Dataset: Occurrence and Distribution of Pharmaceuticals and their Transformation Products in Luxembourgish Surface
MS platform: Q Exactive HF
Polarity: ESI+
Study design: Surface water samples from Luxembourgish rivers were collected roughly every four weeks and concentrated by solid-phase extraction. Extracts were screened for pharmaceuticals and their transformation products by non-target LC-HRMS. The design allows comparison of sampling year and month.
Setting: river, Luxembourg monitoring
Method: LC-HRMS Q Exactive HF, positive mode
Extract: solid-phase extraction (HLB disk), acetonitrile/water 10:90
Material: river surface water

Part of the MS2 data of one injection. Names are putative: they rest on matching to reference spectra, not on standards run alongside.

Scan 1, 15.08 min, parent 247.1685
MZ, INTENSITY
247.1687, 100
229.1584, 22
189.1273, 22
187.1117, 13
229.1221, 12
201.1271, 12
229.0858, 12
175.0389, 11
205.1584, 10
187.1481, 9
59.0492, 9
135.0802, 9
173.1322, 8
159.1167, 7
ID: Ion formula C16H23O2+; adduct and structure open. Estimated probability 1.00.
Peak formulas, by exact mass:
  247.1687 = C16H23O2+ (precursor)
  229.1584 = C16H21O+ loss of H2O
  205.1584 = C14H21O+ loss of C2H2O
  201.1271 = C14H17O+ loss of C2H6O
  189.1273 = C13H17O+ loss of C3H6O
  187.1481 = C14H19+ loss of C2H4O2
  187.1117 = C13H15O+ loss of C3H8O
  173.1322 = C13H17+ loss of C3H6O2
  159.1167 = C12H15+ loss of C4H8O2
  135.0802 = C9H11O+ loss of C7H12O
  59.0492 = C3H7O+ loss of C13H16O

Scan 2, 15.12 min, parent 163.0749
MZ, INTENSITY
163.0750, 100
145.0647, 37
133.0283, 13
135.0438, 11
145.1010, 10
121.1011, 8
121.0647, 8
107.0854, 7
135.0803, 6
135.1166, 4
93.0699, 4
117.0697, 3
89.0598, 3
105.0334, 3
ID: Ion formula C10H11O2+; adduct and structure open. Estimated probability 1.00.
Peak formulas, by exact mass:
  163.0750 = C10H11O2+ (precursor)
  145.0647 = C10H9O+ loss of H2O
  135.0803 = C9H11O+ loss of CO
  135.0438 = C8H7O2+ loss of C2H4
  133.0283 = C8H5O2+ loss of C2H6
  121.0647 = C8H9O+ loss of C2H2O
  117.0697 = C9H9+ loss of CH2O2
  107.0854 = C8H11+ loss of C2O2
  105.0334 = C7H5O+ loss of C3H6O
  93.0699 = C7H9+ loss of C3H2O2

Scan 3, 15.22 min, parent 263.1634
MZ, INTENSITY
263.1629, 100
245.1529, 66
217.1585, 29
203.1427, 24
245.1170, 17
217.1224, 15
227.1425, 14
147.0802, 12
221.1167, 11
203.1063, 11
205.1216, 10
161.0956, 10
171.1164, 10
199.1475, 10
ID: Ion formula C16H23O3+; adduct and structure open. Estimated probability 1.00.
Peak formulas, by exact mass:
  263.1629 = C16H23O3+ (precursor)
  245.1529 = C16H21O2+ loss of H2O
  227.1425 = C16H19O+ loss of 2 H2O
  221.1167 = C13H17O3+ loss of C3H6
  217.1585 = C15H21O+ loss of CH2O2
  217.1224 = C14H17O2+ loss of C2H6O
  205.1216 = C13H17O2+ loss of C3H6O
  203.1427 = C14H19O+ loss of C2H4O2
  203.1063 = C13H15O2+ loss of C3H8O
  199.1475 = C15H19+ loss of CH2O2 + H2O
  171.1164 = C13H15+ loss of C3H8O3
  161.0956 = C11H13O+ loss of C5H10O2
  147.0802 = C10H11O+ loss of C6H12O2

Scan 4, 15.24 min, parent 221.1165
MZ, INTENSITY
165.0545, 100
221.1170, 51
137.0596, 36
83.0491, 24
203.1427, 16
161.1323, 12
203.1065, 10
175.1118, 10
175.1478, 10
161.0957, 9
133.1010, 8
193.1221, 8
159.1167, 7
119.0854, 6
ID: Ion formula C13H17O3+; adduct and structure open. Estimated probability 1.00.
Peak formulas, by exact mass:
  221.1170 = C13H17O3+ (precursor)
  203.1065 = C13H15O2+ loss of H2O
  193.1221 = C12H17O2+ loss of CO
  175.1118 = C12H15O+ loss of CH2O2
  165.0545 = C9H9O3+ loss of C4H8
  161.0957 = C11H13O+ loss of C2H4O2
  159.1167 = C12H15+ loss of CH2O3
  137.0596 = C8H9O2+ loss of C5H8O
  133.1010 = C10H13+ loss of C3H4O3
  119.0854 = C9H11+ loss of C4H6O3
  83.0491 = C5H7O+ loss of C8H10O2

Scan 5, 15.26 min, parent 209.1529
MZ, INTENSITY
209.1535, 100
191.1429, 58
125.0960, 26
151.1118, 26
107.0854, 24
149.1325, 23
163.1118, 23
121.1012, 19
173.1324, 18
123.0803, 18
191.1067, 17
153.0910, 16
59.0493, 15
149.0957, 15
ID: Ion formula C13H21O2+; adduct and structure open. Estimated probability 1.00.
Chance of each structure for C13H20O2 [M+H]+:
  0.11 CC(=O)C=CC12OC1(C)CCCC2(C)C
  0.03 3,3,5-trimethyl-4-[(E)-3-oxobut-1-enyl]cyclohexan-1-one, CC(=O)C=CC1C(C)CC(=O)CC1(C)C
  0.86 other
Peak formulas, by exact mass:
  209.1535 = C13H21O2+ (precursor)
  191.1429 = C13H19O+ loss of H2O
  173.1324 = C13H17+ loss of 2 H2O
  163.1118 = C11H15O+ loss of C2H6O
  153.0910 = C9H13O2+ loss of C4H8
  151.1118 = C10H15O+ loss of C3H6O
  149.1325 = C11H17+ loss of C2H4O2
  149.0957 = C10H13O+ loss of C3H8O
  125.0960 = C8H13O+ loss of C5H8O
  123.0803 = C8H11O+ loss of C5H10O
  121.1012 = C9H13+ loss of C4H8O2
  107.0854 = C8H11+ loss of C5H10O2
  59.0493 = C3H7O+ loss of C10H14O

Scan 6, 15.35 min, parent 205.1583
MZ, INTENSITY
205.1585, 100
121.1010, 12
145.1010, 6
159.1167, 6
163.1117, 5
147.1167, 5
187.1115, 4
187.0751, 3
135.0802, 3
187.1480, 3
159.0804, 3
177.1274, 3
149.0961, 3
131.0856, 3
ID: Ion formula C14H21O+; adduct and structure open. Estimated probability 1.00.
Peak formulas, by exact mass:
  205.1585 = C14H21O+ (precursor)
  187.1480 = C14H19+ loss of H2O
  177.1274 = C12H17O+ loss of C2H4
  163.1117 = C11H15O+ loss of C3H6
  159.1167 = C12H15+ loss of C2H6O
  149.0961 = C10H13O+ loss of C4H8
  147.1167 = C11H15+ loss of C3H6O
  145.1010 = C11H13+ loss of C3H8O
  135.0802 = C9H11O+ loss of C5H10
  131.0856 = C10H11+ loss of C4H10O
  121.1010 = C9H13+ loss of C5H8O

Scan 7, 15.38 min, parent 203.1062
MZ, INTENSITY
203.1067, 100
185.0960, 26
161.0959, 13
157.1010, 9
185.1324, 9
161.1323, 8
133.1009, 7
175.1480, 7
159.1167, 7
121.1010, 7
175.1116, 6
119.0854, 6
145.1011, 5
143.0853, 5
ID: Ion formula C13H15O2+; adduct and structure open. Estimated probability 0.98.
Peak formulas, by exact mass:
  203.1067 = C13H15O2+ (precursor)
  185.0960 = C13H13O+ loss of H2O
  175.1116 = C12H15O+ loss of CO
  161.0959 = C11H13O+ loss of C2H2O
  159.1167 = C12H15+ loss of CO2
  157.1010 = C12H13+ loss of CH2O2
  145.1011 = C11H13+ loss of C2H2O2
  143.0853 = C11H11+ loss of C2H4O2
  133.1009 = C10H13+ loss of C3H2O2
  121.1010 = C9H13+ loss of C4H2O2
  119.0854 = C9H11+ loss of C4H4O2

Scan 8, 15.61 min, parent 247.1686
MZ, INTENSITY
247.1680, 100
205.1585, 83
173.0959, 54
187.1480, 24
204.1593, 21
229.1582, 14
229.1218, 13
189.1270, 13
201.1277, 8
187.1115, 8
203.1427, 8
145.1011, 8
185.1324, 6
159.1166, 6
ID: Ion formula C16H23O2+; adduct and structure open. Estimated probability 1.00.
Peak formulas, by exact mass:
  247.1680 = C16H23O2+ (precursor)
  229.1582 = C16H21O+ loss of H2O
  205.1585 = C14H21O+ loss of C2H2O
  203.1427 = C14H19O+ loss of C2H4O
  201.1277 = C14H17O+ loss of C2H6O
  189.1270 = C13H17O+ loss of C3H6O
  187.1480 = C14H19+ loss of C2H4O2
  187.1115 = C13H15O+ loss of C3H8O
  185.1324 = C14H17+ loss of C2H6O2
  173.0959 = C12H13O+ loss of C4H10O
  159.1166 = C12H15+ loss of C4H8O2
  145.1011 = C11H13+ loss of C5H10O2

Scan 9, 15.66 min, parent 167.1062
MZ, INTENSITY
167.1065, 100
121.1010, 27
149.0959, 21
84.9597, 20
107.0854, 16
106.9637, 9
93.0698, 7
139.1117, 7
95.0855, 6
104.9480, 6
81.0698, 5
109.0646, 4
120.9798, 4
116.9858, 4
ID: Ion formula C10H15O2+; adduct and structure open. Estimated probability 1.00.
Peak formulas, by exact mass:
  167.1065 = C10H15O2+ (precursor)
  149.0959 = C10H13O+ loss of H2O
  139.1117 = C9H15O+ loss of CO
  121.1010 = C9H13+ loss of CH2O2
  109.0646 = C7H9O+ loss of C3H6O
  107.0854 = C8H11+ loss of C2H4O2
  95.0855 = C7H11+ loss of C3H4O2
  93.0698 = C7H9+ loss of C3H6O2
  81.0698 = C6H9+ loss of C4H6O2

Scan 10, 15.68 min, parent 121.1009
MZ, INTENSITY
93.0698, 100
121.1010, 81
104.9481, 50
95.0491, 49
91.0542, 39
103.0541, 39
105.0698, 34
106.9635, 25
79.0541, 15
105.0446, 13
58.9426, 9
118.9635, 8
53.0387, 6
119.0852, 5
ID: Ion formula C9H13+; adduct and structure open. Estimated probability 1.00.
Peak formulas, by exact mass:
  121.1010 = C9H13+ (precursor)
  105.0698 = C8H9+ loss of CH4
  93.0698 = C7H9+ loss of C2H4
  91.0542 = C7H7+ loss of C2H6
  79.0541 = C6H7+ loss of C3H6
  53.0387 = C4H5+ loss of C5H8

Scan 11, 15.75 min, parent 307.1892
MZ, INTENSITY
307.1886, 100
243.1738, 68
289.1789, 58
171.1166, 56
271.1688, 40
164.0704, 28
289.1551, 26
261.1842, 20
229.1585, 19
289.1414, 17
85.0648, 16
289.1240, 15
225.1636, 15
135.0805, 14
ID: Ion formula C18H27O4+; adduct and structure open. Estimated probability 0.99.
Peak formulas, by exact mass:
  307.1886 = C18H27O4+ (precursor)
  289.1789 = C18H25O3+ loss of H2O
  271.1688 = C18H23O2+ loss of 2 H2O
  261.1842 = C17H25O2+ loss of CH2O2
  243.1738 = C17H23O+ loss of CH2O2 + H2O
  229.1585 = C16H21O+ loss of C2H6O3
  225.1636 = C17H21+ loss of CH6O4
  171.1166 = C13H15+ loss of C5H12O4
  135.0805 = C9H11O+ loss of C9H16O3
  85.0648 = C5H9O+

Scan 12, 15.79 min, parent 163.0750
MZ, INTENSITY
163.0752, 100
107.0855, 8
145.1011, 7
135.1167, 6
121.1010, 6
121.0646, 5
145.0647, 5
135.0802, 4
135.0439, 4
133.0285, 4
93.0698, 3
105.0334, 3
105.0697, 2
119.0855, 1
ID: Ion formula C10H11O2+; adduct and structure open. Estimated probability 1.00.
Peak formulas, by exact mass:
  163.0752 = C10H11O2+ (precursor)
  145.0647 = C10H9O+ loss of H2O
  135.0802 = C9H11O+ loss of CO
  135.0439 = C8H7O2+ loss of C2H4
  133.0285 = C8H5O2+ loss of C2H6
  121.0646 = C8H9O+ loss of C2H2O
  119.0855 = C9H11+ loss of CO2
  107.0855 = C8H11+ loss of C2O2
  105.0697 = C8H9+ loss of C2H2O2
  105.0334 = C7H5O+ loss of C3H6O
  93.0698 = C7H9+ loss of C3H2O2

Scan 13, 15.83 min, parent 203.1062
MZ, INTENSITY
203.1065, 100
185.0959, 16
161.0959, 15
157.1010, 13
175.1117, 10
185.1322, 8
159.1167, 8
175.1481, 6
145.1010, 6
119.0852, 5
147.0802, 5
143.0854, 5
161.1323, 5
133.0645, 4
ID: Ion formula C13H15O2+; adduct and structure open. Estimated probability 0.98.
Peak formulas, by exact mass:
  203.1065 = C13H15O2+ (precursor)
  185.0959 = C13H13O+ loss of H2O
  175.1117 = C12H15O+ loss of CO
  161.0959 = C11H13O+ loss of C2H2O
  159.1167 = C12H15+ loss of CO2
  157.1010 = C12H13+ loss of CH2O2
  147.0802 = C10H11O+ loss of C3H4O
  145.1010 = C11H13+ loss of C2H2O2
  143.0854 = C11H11+ loss of C2H4O2
  133.0645 = C9H9O+ loss of C4H6O
  119.0852 = C9H11+ loss of C4H4O2

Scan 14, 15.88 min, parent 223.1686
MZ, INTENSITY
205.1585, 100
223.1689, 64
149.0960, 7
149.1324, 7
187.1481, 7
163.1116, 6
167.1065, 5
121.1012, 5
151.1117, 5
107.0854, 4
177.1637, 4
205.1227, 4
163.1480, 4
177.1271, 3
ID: Likely formula C14H22O2 ([M+H]+, ion C14H23O2+). Estimated probability 0.83.
Peak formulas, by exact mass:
  223.1689 = C14H23O2+ (precursor)
  205.1585 = C14H21O+ loss of H2O
  187.1481 = C14H19+ loss of 2 H2O
  167.1065 = C10H15O2+ loss of C4H8
  163.1116 = C11H15O+ loss of C3H8O
  151.1117 = C10H15O+ loss of C4H8O
  149.1324 = C11H17+ loss of C3H6O2
  149.0960 = C10H13O+ loss of C4H10O
  121.1012 = C9H13+ loss of C5H10O2

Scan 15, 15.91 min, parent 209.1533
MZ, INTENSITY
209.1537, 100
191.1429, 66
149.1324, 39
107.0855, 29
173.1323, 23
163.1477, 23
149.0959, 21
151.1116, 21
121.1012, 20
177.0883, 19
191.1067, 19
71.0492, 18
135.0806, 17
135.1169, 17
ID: Ion formula C13H21O2+; adduct and structure open. Estimated probability 1.00.
Chance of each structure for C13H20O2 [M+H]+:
  0.11 CC(=O)C=CC12OC1(C)CCCC2(C)C
  0.03 3,3,5-trimethyl-4-[(E)-3-oxobut-1-enyl]cyclohexan-1-one, CC(=O)C=CC1C(C)CC(=O)CC1(C)C
  0.86 other
Peak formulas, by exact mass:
  209.1537 = C13H21O2+ (precursor)
  191.1429 = C13H19O+ loss of H2O
  173.1323 = C13H17+ loss of 2 H2O
  163.1477 = C12H19+ loss of CH2O2
  151.1116 = C10H15O+ loss of C3H6O
  149.1324 = C11H17+ loss of C2H4O2
  149.0959 = C10H13O+ loss of C3H8O
  135.1169 = C10H15+ loss of C3H6O2
  135.0806 = C9H11O+ loss of C4H10O
  121.1012 = C9H13+ loss of C4H8O2
  107.0855 = C8H11+ loss of C5H10O2
  71.0492 = C4H7O+ loss of C9H14O

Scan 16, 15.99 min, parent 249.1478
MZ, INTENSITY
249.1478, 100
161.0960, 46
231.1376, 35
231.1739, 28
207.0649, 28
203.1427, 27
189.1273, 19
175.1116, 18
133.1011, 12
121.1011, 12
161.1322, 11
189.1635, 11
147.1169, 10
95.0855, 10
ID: Ion formula C15H21O3+; adduct and structure open. Estimated probability 1.00.
Peak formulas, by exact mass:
  249.1478 = C15H21O3+ (precursor)
  231.1376 = C15H19O2+ loss of H2O
  203.1427 = C14H19O+ loss of CH2O2
  189.1273 = C13H17O+ loss of C2H4O2
  175.1116 = C12H15O+ loss of C3H6O2
  161.1322 = C12H17+ loss of C3H4O3
  161.0960 = C11H13O+ loss of C4H8O2
  147.1169 = C11H15+ loss of C4H6O3
  133.1011 = C10H13+ loss of C5H8O3
  121.1011 = C9H13+ loss of C6H8O3
  95.0855 = C7H11+ loss of C8H10O3

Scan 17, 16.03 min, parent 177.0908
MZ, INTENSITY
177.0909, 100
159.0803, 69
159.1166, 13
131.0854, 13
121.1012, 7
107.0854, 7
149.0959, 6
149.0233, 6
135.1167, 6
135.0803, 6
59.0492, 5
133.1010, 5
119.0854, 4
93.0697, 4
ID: Ion formula C11H13O2+; adduct and structure open. Estimated probability 1.00.
Peak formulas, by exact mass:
  177.0909 = C11H13O2+ (precursor)
  159.0803 = C11H11O+ loss of H2O
  149.0959 = C10H13O+ loss of CO
  135.0803 = C9H11O+ loss of C2H2O
  133.1010 = C10H13+ loss of CO2
  131.0854 = C10H11+ loss of CH2O2
  121.1012 = C9H13+ loss of C2O2
  119.0854 = C9H11+ loss of C2H2O2
  107.0854 = C8H11+ loss of C3H2O2
  93.0697 = C7H9+ loss of C4H4O2
  59.0492 = C3H7O+ loss of C8H6O

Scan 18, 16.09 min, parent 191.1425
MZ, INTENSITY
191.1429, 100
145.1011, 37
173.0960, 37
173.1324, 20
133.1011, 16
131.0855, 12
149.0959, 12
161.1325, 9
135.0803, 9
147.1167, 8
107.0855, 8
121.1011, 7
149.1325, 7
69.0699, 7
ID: Ion formula C13H19O+; adduct and structure open. Estimated probability 1.00.
Peak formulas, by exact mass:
  191.1429 = C13H19O+ (precursor)
  173.1324 = C13H17+ loss of H2O
  161.1325 = C12H17+ loss of CH2O
  149.1325 = C11H17+ loss of C2H2O
  149.0959 = C10H13O+ loss of C3H6
  147.1167 = C11H15+ loss of C2H4O
  145.1011 = C11H13+ loss of C2H6O
  135.0803 = C9H11O+ loss of C4H8
  133.1011 = C10H13+ loss of C3H6O
  131.0855 = C10H11+ loss of C3H8O
  121.1011 = C9H13+ loss of C4H6O
  107.0855 = C8H11+ loss of C5H8O
  69.0699 = C5H9+ loss of C8H10O

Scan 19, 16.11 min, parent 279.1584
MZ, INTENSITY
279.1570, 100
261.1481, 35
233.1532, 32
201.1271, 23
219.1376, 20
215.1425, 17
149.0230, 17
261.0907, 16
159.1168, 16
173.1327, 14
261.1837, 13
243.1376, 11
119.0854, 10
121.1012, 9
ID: Likely formula C16H22O4 ([M+H]+, ion C16H23O4+). Estimated probability 0.86.
Peak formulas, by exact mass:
  279.1570 = C16H23O4+ (precursor)
  261.1481 = C16H21O3+ loss of H2O
  243.1376 = C16H19O2+ loss of 2 H2O
  233.1532 = C15H21O2+ loss of CH2O2
  219.1376 = C14H19O2+ loss of C2H4O2
  215.1425 = C15H19O+ loss of CH2O2 + H2O
  201.1271 = C14H17O+ loss of C2H6O3
  173.1327 = C13H17+ loss of C3H6O4
  159.1168 = C12H15+ loss of C4H8O4
  149.0230 = C8H5O3+ loss of C8H18O
  121.1012 = C9H13+ loss of C7H10O4
  119.0854 = C9H11+ loss of C7H12O4

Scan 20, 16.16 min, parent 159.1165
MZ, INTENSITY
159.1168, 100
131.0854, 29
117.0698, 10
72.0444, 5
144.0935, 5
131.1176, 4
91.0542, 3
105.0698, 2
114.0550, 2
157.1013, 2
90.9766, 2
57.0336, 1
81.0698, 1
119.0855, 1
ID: Ion formula C12H15+; adduct and structure open. Estimated probability 1.00.
Peak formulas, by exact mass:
  159.1168 = C12H15+ (precursor)
  144.0935 = C11H12+•
  131.0854 = C10H11+ loss of C2H4
  119.0855 = C9H11+ loss of C3H4
  117.0698 = C9H9+ loss of C3H6
  105.0698 = C8H9+ loss of C4H6
  91.0542 = C7H7+ loss of C5H8
  81.0698 = C6H9+ loss of C6H6

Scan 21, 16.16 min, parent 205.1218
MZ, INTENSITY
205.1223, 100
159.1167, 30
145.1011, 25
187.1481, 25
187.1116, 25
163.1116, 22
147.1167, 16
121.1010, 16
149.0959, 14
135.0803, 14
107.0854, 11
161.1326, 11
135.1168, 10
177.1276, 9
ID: Ion formula C13H17O2+; adduct and structure open. Estimated probability 0.99.
Peak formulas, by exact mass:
  205.1223 = C13H17O2+ (precursor)
  187.1116 = C13H15O+ loss of H2O
  177.1276 = C12H17O+ loss of CO
  163.1116 = C11H15O+ loss of C2H2O
  161.1326 = C12H17+ loss of CO2
  159.1167 = C12H15+ loss of CH2O2
  149.0959 = C10H13O+ loss of C3H4O
  147.1167 = C11H15+ loss of C2H2O2
  145.1011 = C11H13+ loss of C2H4O2
  135.1168 = C10H15+ loss of C3H2O2
  135.0803 = C9H11O+ loss of C4H6O
  121.1010 = C9H13+ loss of C4H4O2
  107.0854 = C8H11+ loss of C5H6O2

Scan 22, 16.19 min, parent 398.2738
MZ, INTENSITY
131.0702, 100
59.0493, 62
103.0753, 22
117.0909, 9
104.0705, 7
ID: Likely formula C18H36O8 ([M+NH4]+, ion C18H40NO8+). Estimated probability 0.99.
Chance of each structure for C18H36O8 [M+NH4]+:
  0.20 CC(O)COC(C)COC(C)COC(C)COC(C)COC(C)C(=O)O (in silico)
  0.03 CC(O)COC(C)COC(C)COC(C)C(=O)OC(C)COC(C)CO
  0.77 other
Peak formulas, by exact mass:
  131.0702 = C6H11O3+
  117.0909 = C6H13O2+
  103.0753 = C5H11O2+
  59.0493 = C3H7O+

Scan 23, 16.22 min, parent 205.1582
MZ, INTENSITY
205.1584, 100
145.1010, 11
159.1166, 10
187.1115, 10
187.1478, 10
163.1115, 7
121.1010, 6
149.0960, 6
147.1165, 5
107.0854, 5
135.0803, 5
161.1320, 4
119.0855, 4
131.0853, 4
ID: Ion formula C14H21O+; adduct and structure open. Estimated probability 1.00.
Peak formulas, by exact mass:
  205.1584 = C14H21O+ (precursor)
  187.1478 = C14H19+ loss of H2O
  163.1115 = C11H15O+ loss of C3H6
  161.1320 = C12H17+ loss of C2H4O
  159.1166 = C12H15+ loss of C2H6O
  149.0960 = C10H13O+ loss of C4H8
  147.1165 = C11H15+ loss of C3H6O
  145.1010 = C11H13+ loss of C3H8O
  135.0803 = C9H11O+ loss of C5H10
  131.0853 = C10H11+ loss of C4H10O
  121.1010 = C9H13+ loss of C5H8O
  119.0855 = C9H11+ loss of C5H10O
  107.0854 = C8H11+ loss of C6H10O

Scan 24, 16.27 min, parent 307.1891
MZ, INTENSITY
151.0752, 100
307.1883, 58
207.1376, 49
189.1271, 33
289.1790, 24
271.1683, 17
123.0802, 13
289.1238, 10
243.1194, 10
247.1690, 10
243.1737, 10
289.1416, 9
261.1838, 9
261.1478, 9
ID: Ion formula C18H27O4+; adduct and structure open. Estimated probability 1.00.
Peak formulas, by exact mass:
  307.1883 = C18H27O4+ (precursor)
  289.1790 = C18H25O3+ loss of H2O
  271.1683 = C18H23O2+ loss of 2 H2O
  261.1838 = C17H25O2+ loss of CH2O2
  261.1478 = C16H21O3+ loss of C2H6O
  247.1690 = C16H23O2+ loss of C2H4O2
  243.1737 = C17H23O+ loss of CH2O2 + H2O
  207.1376 = C13H19O2+ loss of C5H8O2
  189.1271 = C13H17O+ loss of C5H10O3
  151.0752 = C9H11O2+ loss of C9H16O2
  123.0802 = C8H11O+ loss of C10H16O3

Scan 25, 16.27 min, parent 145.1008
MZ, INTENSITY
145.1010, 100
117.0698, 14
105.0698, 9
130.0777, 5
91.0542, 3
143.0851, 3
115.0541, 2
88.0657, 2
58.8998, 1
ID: Ion formula C11H13+; adduct and structure open. Estimated probability 1.00.
Peak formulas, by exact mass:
  145.1010 = C11H13+ (precursor)
  130.0777 = C10H10+•
  117.0698 = C9H9+ loss of C2H4
  115.0541 = C9H7+ loss of C2H6
  105.0698 = C8H9+ loss of C3H4
  91.0542 = C7H7+ loss of C4H6

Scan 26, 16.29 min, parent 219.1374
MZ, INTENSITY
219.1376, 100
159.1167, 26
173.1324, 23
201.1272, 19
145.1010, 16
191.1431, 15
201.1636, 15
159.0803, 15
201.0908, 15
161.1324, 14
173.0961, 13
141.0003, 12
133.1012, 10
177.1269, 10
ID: Ion formula C14H19O2+; adduct and structure open. Estimated probability 1.00.
Peak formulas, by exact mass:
  219.1376 = C14H19O2+ (precursor)
  201.1272 = C14H17O+ loss of H2O
  191.1431 = C13H19O+ loss of CO
  177.1269 = C12H17O+ loss of C2H2O
  173.1324 = C13H17+ loss of CH2O2
  173.0961 = C12H13O+ loss of C2H6O
  161.1324 = C12H17+ loss of C2H2O2
  159.1167 = C12H15+ loss of C2H4O2
  159.0803 = C11H11O+ loss of C3H8O
  145.1010 = C11H13+ loss of C3H6O2
  133.1012 = C10H13+ loss of C4H6O2

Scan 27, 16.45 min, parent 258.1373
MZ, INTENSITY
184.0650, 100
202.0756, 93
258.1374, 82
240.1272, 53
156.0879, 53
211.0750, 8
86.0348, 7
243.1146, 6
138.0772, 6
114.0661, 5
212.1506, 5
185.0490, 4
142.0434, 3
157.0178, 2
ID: Level 2: Terbutrynesulfoxide | C10H19N5OS | [M+H]+ | CCNc1nc(NC(C)(C)C)nc(S(C)=O)n1.
Peak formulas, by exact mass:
  258.1374 = C10H20N5OS+ (precursor)
  240.1272 = C10H18N5S+ loss of H2O
  212.1506 = C9H18N5O+ loss of CH2S
  202.0756 = C6H12N5OS+ (piece *Nc1nc(NCC)nc(S(C)=O)n1)
  185.0490 = C6H9N4OS+ (piece *c1nc(NCC)nc(S(C)=O)n1)
  184.0650 = C6H10N5S+ loss of C4H10O
  157.0178 = C4H5N4OS+ loss of C6H15N
  156.0879 = C5H10N5O+ loss of C5H10S
  142.0434 = C5H8N3S+ loss of C5H12N2O
  138.0772 = C5H8N5+ loss of C5H12OS
  114.0661 = C4H8N3O+ loss of C6H12N2S

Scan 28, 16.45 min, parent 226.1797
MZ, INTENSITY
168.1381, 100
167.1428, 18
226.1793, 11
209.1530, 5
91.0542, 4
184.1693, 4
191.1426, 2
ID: Likely formula C13H23NO2 ([M+H]+, ion C13H24NO2+). Estimated probability 0.93.
Chance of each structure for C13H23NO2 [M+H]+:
  0.35 6-(2-oxopropyl)-6-pentylpiperidin-2-one, CCCCCC1(CC(C)=O)CCCC(=O)N1
  0.65 other
Peak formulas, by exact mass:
  226.1793 = C13H24NO2+ (precursor)
  209.1530 = C13H21O2+ loss of NH3
  168.1381 = C10H18NO+ loss of C3H6O
  167.1428 = C11H19O+ loss of C2H5NO

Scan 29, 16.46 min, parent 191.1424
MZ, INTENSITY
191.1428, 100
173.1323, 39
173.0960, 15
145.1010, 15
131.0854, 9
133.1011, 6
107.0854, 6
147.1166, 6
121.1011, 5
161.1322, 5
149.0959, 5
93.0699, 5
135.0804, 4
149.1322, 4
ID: Ion formula C13H19O+; adduct and structure open. Estimated probability 1.00.
Peak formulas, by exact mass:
  191.1428 = C13H19O+ (precursor)
  173.1323 = C13H17+ loss of H2O
  161.1322 = C12H17+ loss of CH2O
  149.1322 = C11H17+ loss of C2H2O
  149.0959 = C10H13O+ loss of C3H6
  147.1166 = C11H15+ loss of C2H4O
  145.1010 = C11H13+ loss of C2H6O
  135.0804 = C9H11O+ loss of C4H8
  133.1011 = C10H13+ loss of C3H6O
  131.0854 = C10H11+ loss of C3H8O
  121.1011 = C9H13+ loss of C4H6O
  107.0854 = C8H11+ loss of C5H8O
  93.0699 = C7H9+ loss of C6H10O

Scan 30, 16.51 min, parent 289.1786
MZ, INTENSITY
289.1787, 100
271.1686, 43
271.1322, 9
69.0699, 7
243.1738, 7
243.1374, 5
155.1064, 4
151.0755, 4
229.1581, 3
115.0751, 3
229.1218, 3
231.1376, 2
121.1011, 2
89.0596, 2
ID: Ion formula C18H25O3+; adduct and structure open. Estimated probability 0.98.
Peak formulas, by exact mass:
  289.1787 = C18H25O3+ (precursor)
  271.1686 = C18H23O2+ loss of H2O
  243.1738 = C17H23O+ loss of CH2O2
  243.1374 = C16H19O2+ loss of C2H6O
  231.1376 = C15H19O2+ loss of C3H6O
  229.1581 = C16H21O+ loss of C2H4O2
  229.1218 = C15H17O2+ loss of C3H8O
  155.1064 = C9H15O2+ loss of C9H10O
  151.0755 = C9H11O2+ loss of C9H14O
  121.1011 = C9H13+ loss of C9H12O3
  115.0751 = C6H11O2+ loss of C12H14O
  69.0699 = C5H9+
